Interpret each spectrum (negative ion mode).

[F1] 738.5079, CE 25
  303.2330=100 [C20H31O2-]
  255.2329=43 [C16H31O2-]
  738.5093=25 [C41H73NO8P- precursor]
  452.2781=9 [C21H43NO7P-]
  259.2429=7 [C19H31-]
  140.0109=4
  196.0370=3
Best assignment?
PE 16:0_20:4, C41H74NO8P, [M-H]-; phosphatidylethanolamine by its class-specific fragments. RT 9.0 min.

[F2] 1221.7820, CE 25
  1175.7780=100 [C73H107O12- (CH2O2 lost)]
  957.6080=42 [C58H85O11-]
  739.4449=24
  521.2738=19
  205.1591=19 [C14H21O-]
  301.2226=12
  969.6135=8
  697.4357=6
  144.9135=5
  110.9483=4
  277.1832=4
  471.0741=4
  466.6618=4
  190.8984=3
What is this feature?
The ion is C74H109O14-. Likely class: Carboxylic acids and derivatives. Estimated probability 0.98. RT 9.0 min.

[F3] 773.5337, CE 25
  279.2328=100 [C18H31O2-]
  773.5338=94 [C42H78O10P- precursor]
  283.2640=35 [C18H35O2-]
  307.2641=23 [C20H35O2-]
  152.9951=8 [C3H6O5P-]
  255.2325=7 [C16H31O2-]
  511.3046=4 [C24H48O9P-]
  85.9474=3
  419.2577=3
  493.2943=3
  171.0057=3
Identity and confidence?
Head-group and chain ions give phosphatidylglycerol (or its isomer BMP): PG 18:0_18:2, C42H79O10P, [M-H]-. Double-bond positions are not determined. RT 9.0 min.

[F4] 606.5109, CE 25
  560.5056=100 [C36H66NO3- (CH2O2 lost)]
  304.2645=20 [C20H34NO-]
  301.2044=11 [C19H27NO2-•]
  530.4967=8
  263.2379=6 [C18H31O-]
  237.2222=6 [C16H29O-]
  301.2468=5
  279.2313=5
  110.9503=3
  320.2587=3
  528.4773=3
  174.9609=3
  107.0559=3
  509.0805=2
  168.0722=2
  168.0553=2
Annotation?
The ion is C37H68NO5-. Likely class: Sphingolipids. Estimated probability 1.00. RT 9.1 min.

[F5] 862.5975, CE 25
  802.5762=100 [C47H81NO7P- (C2H4O2 lost)]
  327.2330=84 [C22H31O2-]
  283.2386=29
  492.3472=26 [C32H46NO3-]
  303.2334=12 [C20H31O2-]
  474.3351=8 [C25H49NO5P-]
  241.0123=7 [C6H10O8P-]
  279.2333=6 [C18H31O2-]
  96.9592=5
  283.2723=5
  419.2584=5 [C28H35O3-]
  581.3094=4
  229.1952=4
  280.2358=4
  301.2081=3
  420.2659=3
  582.3154=3
  152.9950=3
  78.9581=3
  259.2430=2
  284.2684=2
Best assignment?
Ion C49H85NO9P-, likely [M+HCOO]- of C48H84NO7P; structure open. Likely class: Glycerophospholipids. Estimated probability 0.95. RT 9.1 min.

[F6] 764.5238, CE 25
  303.2328=100 [C20H31O2-]
  281.2485=41 [C18H33O2-]
  764.5241=28 [C43H75NO8P- precursor]
  478.2941=9 [C23H45NO7P-]
  259.2429=7 [C19H31-]
  329.2487=5 [C22H33O2-]
  140.0110=4
  255.2323=3
  196.0377=2
Which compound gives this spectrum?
[M-H]- of PE 18:1_20:4, C43H76NO8P (rule-based lipid annotation). RT 9.1 min.

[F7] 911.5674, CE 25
  911.5666=100 [C49H84O13P- precursor]
  329.2480=18 [C22H33O2-]
  283.2646=16 [C18H35O2-]
  241.0117=15 [C6H10O8P-]
  581.3112=12
  419.2577=11
  152.9948=5 [C3H6O5P-]
  301.2091=5
  285.2579=4 [C21H33-]
  223.0011=4 [C6H8O7P-]
  599.3197=3 [C27H52O12P-]
  78.9578=3
  297.0370=2 [C9H14O9P-]
  259.0232=2
  627.2976=1
  819.4662=1
  388.7701=1
  228.0474=1
  276.8673=1
  227.8858=1
  113.0957=1
  626.1564=1
  238.2165=1
Which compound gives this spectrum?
Level 3: PI 18:0_22:5 | C49H85O13P | [M-H]-. Double-bond positions are not determined. RT 9.1 min.

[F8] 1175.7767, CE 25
  1175.7767=100 [C73H107O12- precursor]
  957.6119=42
  739.4421=36 [C43H63O10-]
  205.1591=25 [C14H21O-]
  521.2752=23
  301.2265=10
  969.6084=6 [C59H85O11-]
  915.6022=6
  303.1084=6
  697.4301=6 [C41H61O9-]
  751.4438=6 [C44H63O10-]
  479.2638=4
  83.0126=4
  277.1816=3 [C17H25O3-]
  533.2822=2
  1025.9702=2
  767.7383=2
  655.4155=2
  168.0716=1
  147.9744=1
  95.0522=1
What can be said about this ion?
Tentative: Antioxidant 1010 (C73H108O12, [M-H]-), CC(C)(C)c1cc(CCC(=O)OCC(COC(=O)CCc2cc(C(C)(C)C)c(O)c(C(C)(C)C)c2)(COC(=O)CCc2cc(C(C)(C)C)c(O)c(C(C)(C)C)c2)COC(=O)CCc2cc(C(C)(C)C)c(O)c(C(C)(C)C)c2)cc(C(C)(C)C)c1O, or a close isomer. Class: Organic acids and derivatives / Carboxylic acids and derivatives. RT 9.1 min.

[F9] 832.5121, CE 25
  303.2328=100 [C20H31O2-]
  764.5235=59 [C43H75NO8P- (CHNaO2 lost)]
  281.2484=40 [C18H33O2-]
  478.2930=8
  772.5669=7
  832.5181=6 [C44H76NNaO10P- precursor]
  259.2437=5 [C19H31-]
  329.2478=5 [C22H33O2-]
  255.2325=3
  140.0108=3
  306.2520=3
  307.2549=3
  280.2361=3
  283.2609=2
  305.2483=2
  196.0369=2
  279.2322=2
What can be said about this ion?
[M-H+HCOONa]- of PE 38:5, C43H76NO8P. Another ion of the same compound would help confirm this. Estimated probability 0.92. RT 9.1 min.

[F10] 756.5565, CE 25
  279.2328=100 [C18H31O2-]
  255.2321=33 [C16H31O2-]
  756.5554=30 [C42H79NO8P- precursor]
  494.3228=3
Which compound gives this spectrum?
Ion C42H79NO8P-, likely [M-H]- of C42H80NO8P; structure open. Likely class: Glycerophospholipids. Estimated probability 1.00. RT 9.1 min.

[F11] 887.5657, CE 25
  887.5649=100 [C47H84O13P- precursor]
  305.2484=17 [C20H33O2-]
  283.2642=16 [C18H35O2-]
  241.0117=15 [C6H10O8P-]
  581.3105=9 [C27H50O11P-]
  419.2570=9 [C21H40O6P-]
  152.9949=5 [C3H6O5P-]
  223.0010=4 [C6H8O7P-]
  297.0376=2 [C9H14O9P-]
  599.3173=2
  603.2949=2 [C29H48O11P-]
  441.2392=1
  259.0220=1 [C6H12O9P-]
  78.9578=1
  221.8844=1
  301.2224=1
  284.2674=1
  303.2312=1
  304.2368=1
  221.9103=1
  240.9834=1
  420.2568=1
  437.2732=1
Which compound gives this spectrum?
Fragments are those of a phosphatidylinositol. Mass fits PI 18:0_20:3, C47H85O13P, as [M-H]-. RT 9.1 min.

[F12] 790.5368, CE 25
  329.2484=100 [C22H33O2-]
  281.2486=60 [C18H33O2-]
  790.5389=38 [C45H77NO8P- precursor]
  730.5400=15
  267.2325=9 [C17H31O2-]
  478.2930=8 [C23H45NO7P-]
  285.2585=7 [C21H33-]
  241.2173=5 [C15H29O2-]
  255.2332=5 [C16H31O2-]
  140.0109=4 [C2H7NO4P-]
  196.0376=3
Identity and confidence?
Level 3: PE 18:1_22:5 | C45H78NO8P | [M-H]-. Double-bond positions are not determined. RT 9.1 min.

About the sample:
Sample origin: Mus musculus
Mass spectrometer: Thermo Q Exactive Plus Orbitrap
Preparation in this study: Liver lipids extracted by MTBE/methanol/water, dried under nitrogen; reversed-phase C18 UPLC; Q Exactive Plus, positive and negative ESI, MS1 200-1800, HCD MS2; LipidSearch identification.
Method: negative mode, reversed phase C18
Genotype: wild type
Treatment: 24 h fasting, no NAC
Material: liver
This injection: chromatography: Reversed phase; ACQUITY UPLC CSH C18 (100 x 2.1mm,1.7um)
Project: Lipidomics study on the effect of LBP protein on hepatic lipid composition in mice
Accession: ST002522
